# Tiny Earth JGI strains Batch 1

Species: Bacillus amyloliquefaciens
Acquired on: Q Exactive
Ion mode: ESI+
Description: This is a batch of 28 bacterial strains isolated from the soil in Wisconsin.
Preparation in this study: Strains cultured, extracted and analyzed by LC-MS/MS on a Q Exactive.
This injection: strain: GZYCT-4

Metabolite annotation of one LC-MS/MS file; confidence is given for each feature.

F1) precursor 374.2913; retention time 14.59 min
56.0504|6.3 C3H6N+
74.0609|25.8 C3H8NO+
81.0706|1.1
83.0862|1.7
102.0556|32.7 C4H8NO2+
120.0661|100.0 C4H10NO3+
310.2749|1.1
338.2701|5.1 C20H36NO3+ (loss of 2 H2O)
356.2809|8.6 C20H38NO4+ (loss of H2O)
Call: C20H40NO5+; most likely C20H39NO5 as [M+H]+. No structure assigned. Likely class: Carboxylic acids and derivatives.
Structure candidates for C20H39NO5 [M+H]+, most likely first: CC(O)C(NC(=O)CCCCCCCCCCCCCCCO)C(=O)O (in silico), p=5% | CCCCCCC(O)CCCCCCCCC(=O)NC(C(=O)O)C(C)O (in silico), p=5% | CCCCCCCCCCCCCCC(O)C(=O)NC(C(=O)O)C(C)O (in silico), p=3% | none of these, p=87%

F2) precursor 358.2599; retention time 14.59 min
60.0453|21.5 C2H6NO+
81.0707|15.9 C6H9+
88.0400|15.3 C3H6NO2+
95.0862|20.9 C7H11+
106.0505|100.0 C3H8NO3+
109.1018|10.1 C8H13+
133.1015|10.3
217.1955|27.5 C16H25+
235.2061|21.1 C16H27O+
340.2489|24.3 C19H34NO4+ (loss of H2O)
Call: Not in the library, but it fragments like 3-hydroxyundecanoyl serine (CCCCCCCCC(O)CC(=O)NC(CO)C(=O)O) offset by +68.0626 = +C5H8. (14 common, 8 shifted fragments) Formula C19H35NO5, [M+H]+. The link is tentative.

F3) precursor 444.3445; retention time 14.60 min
70.0660|26.6 C4H8N+
95.0862|8.1 C7H11+
113.0715|27.4 C5H9N2O+
114.0556|6.6 C5H8NO2+
115.0872|31.2 C5H11N2O+
159.0769|100.0 C6H11N2O3+
251.2375|6.0 C17H31O+
365.3168|6.2 C22H41N2O2+ (loss of CH5NO3)
383.3272|10.4 C22H43N2O3+ (loss of CH3NO2)
409.3073|46.7 C23H41N2O4+ (loss of H2O + NH3)
Call: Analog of 3-hydroxyhexadecanoyl citrulline (CCCCCCCCCCCCCC(O)CC(=O)NC(CCCNC(N)=O)C(=O)O); mass difference +14.0157, +CH2. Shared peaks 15, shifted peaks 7. So [M+H]+ of C23H45N3O5. Reads as one more CH2 (methylated form or homolog). The scaffold is a hypothesis.
